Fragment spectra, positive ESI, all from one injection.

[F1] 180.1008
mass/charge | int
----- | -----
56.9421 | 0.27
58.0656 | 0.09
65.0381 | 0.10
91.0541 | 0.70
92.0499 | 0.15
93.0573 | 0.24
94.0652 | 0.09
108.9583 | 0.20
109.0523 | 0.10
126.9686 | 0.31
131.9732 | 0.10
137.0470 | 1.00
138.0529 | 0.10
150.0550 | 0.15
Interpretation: Likely formula C10H13NO2 ([M+H]+, ion C10H14NO2+). Likely class: Pyridines and derivatives. It comes off at 3.3 min.
Assigned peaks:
58.0656 = C3H8N+
65.0381 = C5H5+
91.0541 = C7H7+ (C3H7NO2 lost)
92.0499 = C6H6N+ (C4H8O2 lost)
93.0573 = C6H7N+•
94.0652 = C6H8N+ (C4H6O2 lost)
109.0523 = C6H7NO+•
137.0470 = C7H7NO2+•
150.0550 = C8H8NO2+ (C2H6 lost)

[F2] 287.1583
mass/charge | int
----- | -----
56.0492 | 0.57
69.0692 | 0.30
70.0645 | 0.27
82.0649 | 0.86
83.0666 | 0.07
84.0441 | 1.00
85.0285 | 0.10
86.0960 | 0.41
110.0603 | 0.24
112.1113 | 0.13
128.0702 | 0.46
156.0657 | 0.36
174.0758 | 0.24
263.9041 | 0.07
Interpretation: The ion is C13H23N2O5+. It comes off at 3.5 min.
Assigned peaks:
56.0492 = C3H6N+
69.0692 = C5H9+
70.0645 = C4H8N+
82.0649 = C5H8N+
84.0441 = C4H6NO+
85.0285 = C4H5O2+
86.0960 = C5H12N+
110.0603 = C6H8NO+
112.1113 = C7H14N+
128.0702 = C6H10NO2+
156.0657 = C7H10NO3+
174.0758 = C7H12NO4+

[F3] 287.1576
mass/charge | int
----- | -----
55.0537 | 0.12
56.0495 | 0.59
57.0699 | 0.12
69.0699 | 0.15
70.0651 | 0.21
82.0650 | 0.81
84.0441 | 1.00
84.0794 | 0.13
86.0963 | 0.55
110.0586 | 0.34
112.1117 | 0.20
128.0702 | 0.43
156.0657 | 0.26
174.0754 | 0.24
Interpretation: The ion is C13H23N2O5+. It comes off at 3.5 min.
Assigned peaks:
55.0537 = C4H7+
56.0495 = C3H6N+
57.0699 = C4H9+
69.0699 = C5H9+
70.0651 = C4H8N+
82.0650 = C5H8N+
84.0441 = C4H6NO+
86.0963 = C5H12N+
112.1117 = C7H14N+
128.0702 = C6H10NO2+
156.0657 = C7H10NO3+
174.0754 = C7H12NO4+

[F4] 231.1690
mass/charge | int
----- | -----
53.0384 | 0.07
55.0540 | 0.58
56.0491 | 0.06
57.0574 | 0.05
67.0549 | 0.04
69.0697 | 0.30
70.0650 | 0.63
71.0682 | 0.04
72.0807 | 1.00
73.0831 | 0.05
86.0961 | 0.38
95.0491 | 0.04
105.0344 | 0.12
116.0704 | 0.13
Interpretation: Likely formula C11H22N2O3 ([M+H]+, ion C11H23N2O3+). Likely class: Carboxylic acids and derivatives. It comes off at 3.9 min.
Chance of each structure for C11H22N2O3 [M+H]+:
ValylIsoleucine, CCC(C)C(NC(=O)C(N)C(C)C)C(=O)O: 0.07
Valylleucine, CC(C)CC(NC(=O)C(N)C(C)C)C(=O)O: 0.03
not listed: 0.90
Assigned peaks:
53.0384 = C4H5+
55.0540 = C4H7+
56.0491 = C3H6N+
69.0697 = C5H9+
70.0650 = C4H8N+
72.0807 = C4H10N+
86.0961 = C5H12N+
95.0491 = C6H7O+
105.0344 = C7H5O+
116.0704 = C5H10NO2+

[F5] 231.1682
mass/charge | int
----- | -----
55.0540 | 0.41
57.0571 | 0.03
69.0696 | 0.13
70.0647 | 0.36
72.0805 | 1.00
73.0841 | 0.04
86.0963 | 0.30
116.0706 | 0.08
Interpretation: Likely formula C11H22N2O3 ([M+H]+, ion C11H23N2O3+). Likely class: Carboxylic acids and derivatives. It comes off at 3.9 min.
Chance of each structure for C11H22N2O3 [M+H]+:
ValylIsoleucine, CCC(C)C(NC(=O)C(N)C(C)C)C(=O)O: 0.07
Valylleucine, CC(C)CC(NC(=O)C(N)C(C)C)C(=O)O: 0.03
not listed: 0.90
Assigned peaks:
55.0540 = C4H7+
69.0696 = C5H9+
70.0647 = C4H8N+
72.0805 = C4H10N+
86.0963 = C5H12N+
116.0706 = C5H10NO2+

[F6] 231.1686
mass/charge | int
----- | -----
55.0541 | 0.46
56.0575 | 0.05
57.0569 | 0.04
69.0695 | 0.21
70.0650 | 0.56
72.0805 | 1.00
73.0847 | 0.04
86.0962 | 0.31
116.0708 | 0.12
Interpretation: Likely formula C11H22N2O3 ([M+H]+, ion C11H23N2O3+). Likely class: Carboxylic acids and derivatives. It comes off at 4.0 min.
Chance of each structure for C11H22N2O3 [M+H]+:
ValylIsoleucine, CCC(C)C(NC(=O)C(N)C(C)C)C(=O)O: 0.07
Valylleucine, CC(C)CC(NC(=O)C(N)C(C)C)C(=O)O: 0.03
not listed: 0.90
Assigned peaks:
55.0541 = C4H7+
69.0695 = C5H9+
70.0650 = C4H8N+
72.0805 = C4H10N+
86.0962 = C5H12N+
116.0708 = C5H10NO2+

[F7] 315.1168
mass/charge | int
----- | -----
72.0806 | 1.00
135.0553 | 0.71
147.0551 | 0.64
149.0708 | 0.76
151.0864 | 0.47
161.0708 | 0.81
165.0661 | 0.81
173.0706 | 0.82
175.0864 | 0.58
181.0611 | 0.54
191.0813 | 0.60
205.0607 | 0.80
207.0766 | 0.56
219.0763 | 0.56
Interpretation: Likely formula C13H18N2O7 ([M+H]+, ion C13H19N2O7+). It comes off at 4.6 min.
Assigned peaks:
72.0806 = C4H10N+
135.0553 = C7H7N2O+
147.0551 = C8H7N2O+
149.0708 = C8H9N2O+
151.0864 = C8H11N2O+
161.0708 = C9H9N2O+
165.0661 = C8H9N2O2+
173.0706 = C10H9N2O+
175.0864 = C10H11N2O+
181.0611 = C8H9N2O3+
191.0813 = C10H11N2O2+
205.0607 = C10H9N2O3+
207.0766 = C10H11N2O3+
219.0763 = C11H11N2O3+ (C2H8O4 lost)

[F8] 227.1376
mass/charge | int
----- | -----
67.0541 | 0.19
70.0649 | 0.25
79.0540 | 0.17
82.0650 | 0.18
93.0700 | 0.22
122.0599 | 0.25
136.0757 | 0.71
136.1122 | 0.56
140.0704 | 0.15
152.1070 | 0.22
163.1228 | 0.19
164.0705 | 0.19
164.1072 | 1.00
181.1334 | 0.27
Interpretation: Best ion formula, uncertain: C11H19N2O3+. It comes off at 4.7 min.
Assigned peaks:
67.0541 = C5H7+
70.0649 = C4H8N+
79.0540 = C6H7+
82.0650 = C5H8N+
93.0700 = C7H9+
122.0599 = C7H8NO+
136.0757 = C8H10NO+ (C3H9NO2 lost)
136.1122 = C9H14N+ (C2H5NO3 lost)
140.0704 = C7H10NO2+ (C4H9NO lost)
152.1070 = C9H14NO+ (C2H5NO2 lost)
163.1228 = C10H15N2+ (CH2O2 + H2O lost)
164.0705 = C9H10NO2+ (C2H9NO lost)
164.1072 = C10H14NO+ (CH5NO2 lost)
181.1334 = C10H17N2O+ (CH2O2 lost)

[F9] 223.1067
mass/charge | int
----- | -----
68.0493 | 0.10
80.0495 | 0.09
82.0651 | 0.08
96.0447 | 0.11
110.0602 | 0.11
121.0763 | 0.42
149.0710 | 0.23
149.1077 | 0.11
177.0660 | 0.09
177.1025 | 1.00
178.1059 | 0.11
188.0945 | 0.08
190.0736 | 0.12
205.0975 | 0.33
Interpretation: Likely formula C11H14N2O3 ([M+H]+, ion C11H15N2O3+). It comes off at 4.8 min.
Assigned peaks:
68.0493 = C4H6N+
80.0495 = C5H6N+
82.0651 = C5H8N+
96.0447 = C5H6NO+
110.0602 = C6H8NO+
121.0763 = C7H9N2+
149.0710 = C8H9N2O+ (C3H6O2 lost)
149.1077 = C9H13N2+ (C2H2O3 lost)
177.0660 = C9H9N2O2+ (C2H6O lost)
177.1025 = C10H13N2O+ (CH2O2 lost)
190.0736 = C10H10N2O2+•
205.0975 = C11H13N2O2+ (H2O lost)

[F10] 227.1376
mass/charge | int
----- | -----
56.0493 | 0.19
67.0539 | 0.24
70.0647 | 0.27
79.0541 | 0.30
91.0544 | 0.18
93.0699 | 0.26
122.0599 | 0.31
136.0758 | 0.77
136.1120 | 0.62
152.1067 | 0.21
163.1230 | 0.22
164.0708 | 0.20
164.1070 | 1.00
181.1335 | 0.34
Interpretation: Best ion formula, uncertain: C11H19N2O3+. It comes off at 5.0 min.
Assigned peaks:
56.0493 = C3H6N+
67.0539 = C5H7+
70.0647 = C4H8N+
79.0541 = C6H7+
91.0544 = C7H7+
93.0699 = C7H9+
122.0599 = C7H8NO+
136.0758 = C8H10NO+ (C3H9NO2 lost)
136.1120 = C9H14N+ (C2H5NO3 lost)
152.1067 = C9H14NO+ (C2H5NO2 lost)
163.1230 = C10H15N2+ (CH2O2 + H2O lost)
164.0708 = C9H10NO2+ (C2H9NO lost)
164.1070 = C10H14NO+ (CH5NO2 lost)
181.1335 = C10H17N2O+ (CH2O2 lost)

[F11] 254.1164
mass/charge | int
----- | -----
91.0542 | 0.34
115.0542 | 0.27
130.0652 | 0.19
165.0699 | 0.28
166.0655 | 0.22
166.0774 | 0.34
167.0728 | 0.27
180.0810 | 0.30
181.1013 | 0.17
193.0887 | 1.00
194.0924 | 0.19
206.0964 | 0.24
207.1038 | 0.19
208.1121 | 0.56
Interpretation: Likely formula C16H15NO2 ([M+H]+, ion C16H16NO2+). It comes off at 5.1 min.
Assigned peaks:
91.0542 = C7H7+
115.0542 = C9H7+
130.0652 = C9H8N+
165.0699 = C13H9+ (C3H7NO2 lost)
166.0655 = C12H8N+ (C4H8O2 lost)
166.0774 = C13H10+•
167.0728 = C12H9N+•
180.0810 = C13H10N+ (C3H6O2 lost)
181.1013 = C14H13+ (C2H3NO2 lost)
193.0887 = C14H11N+•
206.0964 = C15H12N+ (CH4O2 lost)
207.1038 = C15H13N+•
208.1121 = C15H14N+ (CH2O2 lost)

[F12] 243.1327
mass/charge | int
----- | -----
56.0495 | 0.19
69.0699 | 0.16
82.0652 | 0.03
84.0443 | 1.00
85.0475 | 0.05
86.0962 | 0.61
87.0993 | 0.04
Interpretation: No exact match. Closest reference: Pro-ile, CCC(C)C(NC(=O)C1CCCN1)C(=O)O ([M+H]+ 229.1547), shifted by +13.9793 (+O -H2). Ion C11H19N2O4+, neutral C11H18N2O4. Most simply CH2 oxidized to a carbonyl, position undetermined. Treat the relationship as a lead only. It comes off at 5.3 min.
Assigned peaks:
69.0699 = C5H9+
84.0443 = C4H6NO+
86.0962 = C5H12N+

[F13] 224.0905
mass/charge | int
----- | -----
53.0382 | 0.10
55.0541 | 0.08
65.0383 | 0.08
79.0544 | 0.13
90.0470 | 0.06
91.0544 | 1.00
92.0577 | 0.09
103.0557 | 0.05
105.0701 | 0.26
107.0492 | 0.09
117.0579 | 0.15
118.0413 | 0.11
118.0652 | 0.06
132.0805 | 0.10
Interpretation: Likely formula C11H13NO4 ([M+H]+, ion C11H14NO4+). It comes off at 5.5 min.
Assigned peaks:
53.0382 = C4H5+
55.0541 = C4H7+
65.0383 = C5H5+
79.0544 = C6H7+
91.0544 = C7H7+
105.0701 = C8H9+
107.0492 = C7H7O+
117.0579 = C8H7N+•
118.0413 = C8H6O+•
118.0652 = C8H8N+
132.0805 = C9H10N+ (C2H4O4 lost)

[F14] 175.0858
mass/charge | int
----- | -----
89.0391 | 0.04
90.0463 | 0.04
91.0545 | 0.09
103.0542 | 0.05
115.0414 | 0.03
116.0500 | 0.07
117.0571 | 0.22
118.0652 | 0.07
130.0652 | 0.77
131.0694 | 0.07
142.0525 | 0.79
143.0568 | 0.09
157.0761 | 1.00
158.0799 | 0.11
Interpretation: Likely formula C10H10N2O ([M+H]+, ion C10H11N2O+). It comes off at 5.7 min.
Chance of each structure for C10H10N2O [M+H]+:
N-[(1-methylindol-3-yl)methylidene]hydroxylamine, Cn1cc(C=NO)c2ccccc21: 0.35
not listed: 0.65
Assigned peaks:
89.0391 = C7H5+ (C3H6N2O lost)
91.0545 = C7H7+ (C3H4N2O lost)
103.0542 = C8H7+ (C2H4N2O lost)
116.0500 = C8H6N+ (C2H5NO lost)
117.0571 = C8H7N+•
118.0652 = C8H8N+ (C2H3NO lost)
130.0652 = C9H8N+ (CH3NO lost)
142.0525 = C9H6N2+•
157.0761 = C10H9N2+ (H2O lost)

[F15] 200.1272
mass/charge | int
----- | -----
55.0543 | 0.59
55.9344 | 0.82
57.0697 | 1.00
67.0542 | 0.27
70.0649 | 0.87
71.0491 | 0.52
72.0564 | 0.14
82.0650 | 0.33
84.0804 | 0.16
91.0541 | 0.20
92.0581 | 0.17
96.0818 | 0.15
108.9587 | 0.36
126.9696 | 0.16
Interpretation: The ion is C10H18NO3+. It comes off at 6.3 min.
Assigned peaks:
55.0543 = C4H7+
57.0697 = C4H9+
67.0542 = C5H7+
70.0649 = C4H8N+
71.0491 = C4H7O+
82.0650 = C5H8N+
84.0804 = C5H10N+
91.0541 = C7H7+
96.0818 = C6H10N+

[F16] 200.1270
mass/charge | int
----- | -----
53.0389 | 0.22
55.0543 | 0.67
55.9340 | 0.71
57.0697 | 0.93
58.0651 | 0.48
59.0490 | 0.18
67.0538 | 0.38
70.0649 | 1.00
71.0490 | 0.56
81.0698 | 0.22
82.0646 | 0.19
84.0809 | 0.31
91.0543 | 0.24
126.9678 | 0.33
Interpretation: The ion is C10H18NO3+. It comes off at 6.5 min.
Assigned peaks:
53.0389 = C4H5+
55.0543 = C4H7+
57.0697 = C4H9+
58.0651 = C3H8N+
59.0490 = C3H7O+
67.0538 = C5H7+
70.0649 = C4H8N+
71.0490 = C4H7O+
81.0698 = C6H9+
82.0646 = C5H8N+
84.0809 = C5H10N+
91.0543 = C7H7+

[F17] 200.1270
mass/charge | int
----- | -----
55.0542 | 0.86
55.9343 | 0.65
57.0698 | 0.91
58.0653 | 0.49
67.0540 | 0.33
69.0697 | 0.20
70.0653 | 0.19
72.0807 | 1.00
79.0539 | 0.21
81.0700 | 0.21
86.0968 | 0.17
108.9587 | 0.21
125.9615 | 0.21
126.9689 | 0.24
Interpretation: The ion is C10H18NO3+. It comes off at 6.5 min.
Assigned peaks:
55.0542 = C4H7+
57.0698 = C4H9+
58.0653 = C3H8N+
67.0540 = C5H7+
69.0697 = C5H9+
70.0653 = C4H8N+
72.0807 = C4H10N+
79.0539 = C6H7+
81.0700 = C6H9+
86.0968 = C5H12N+

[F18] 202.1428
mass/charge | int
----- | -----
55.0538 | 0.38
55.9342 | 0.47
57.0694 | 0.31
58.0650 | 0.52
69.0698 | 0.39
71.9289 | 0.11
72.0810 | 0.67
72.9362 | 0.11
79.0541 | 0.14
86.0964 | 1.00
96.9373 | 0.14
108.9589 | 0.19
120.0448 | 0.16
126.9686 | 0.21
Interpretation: The ion is C10H20NO3+. It comes off at 6.6 min.
Assigned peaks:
55.0538 = C4H7+
57.0694 = C4H9+
69.0698 = C5H9+
79.0541 = C6H7+

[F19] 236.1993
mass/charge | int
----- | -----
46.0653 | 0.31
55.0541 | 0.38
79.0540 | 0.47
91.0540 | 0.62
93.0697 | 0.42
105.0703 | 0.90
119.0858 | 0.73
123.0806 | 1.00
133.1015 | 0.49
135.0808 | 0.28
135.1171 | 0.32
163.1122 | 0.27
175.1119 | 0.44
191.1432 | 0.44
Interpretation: Likely formula C15H25NO ([M+H]+, ion C15H26NO+). It comes off at 7.0 min.
Assigned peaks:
46.0653 = C2H8N+
55.0541 = C4H7+
79.0540 = C6H7+
91.0540 = C7H7+
93.0697 = C7H9+
105.0703 = C8H9+
119.0858 = C9H11+
123.0806 = C8H11O+
133.1015 = C10H13+
135.0808 = C9H11O+
135.1171 = C10H15+
163.1122 = C11H15O+ (C4H11N lost)
191.1432 = C13H19O+ (C2H7N lost)

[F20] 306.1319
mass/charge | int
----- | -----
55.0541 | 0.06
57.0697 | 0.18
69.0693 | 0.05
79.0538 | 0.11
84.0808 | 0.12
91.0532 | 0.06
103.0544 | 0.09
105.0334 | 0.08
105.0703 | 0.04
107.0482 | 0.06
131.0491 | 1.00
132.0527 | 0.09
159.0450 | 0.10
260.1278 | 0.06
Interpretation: Likely formula C16H19NO5 ([M+H]+, ion C16H20NO5+). It comes off at 7.2 min.
Assigned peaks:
55.0541 = C4H7+
57.0697 = C4H9+
69.0693 = C5H9+
79.0538 = C6H7+
84.0808 = C5H10N+
103.0544 = C8H7+
105.0334 = C7H5O+
105.0703 = C8H9+
107.0482 = C7H7O+
131.0491 = C9H7O+
159.0450 = C10H7O2+
260.1278 = C15H18NO3+ (CH2O2 lost)

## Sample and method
Species: Scopalina hapalia
Preparation in this study: Lyophilized sponge extracted with CH2Cl2/CH3OH (1:1), nonpolar lipids removed, fractionated by MPLC; UHPLC-HRMS/MS in positive mode on a Bruker instrument.
Study design: Crude dichloromethane-methanol extracts of the marine sponge Scopalina hapalia were analysed by LC-MS/MS for molecular networking and compound isolation. The runs are fractions or extracts of one sponge specimen.
Material: marine sponge
Extract: dichloromethane-methanol (1:1) crude extract
Method: UHPLC-HRMS/MS positive mode
Title: Scopalina crude extracts
Keywords: Marine sponge
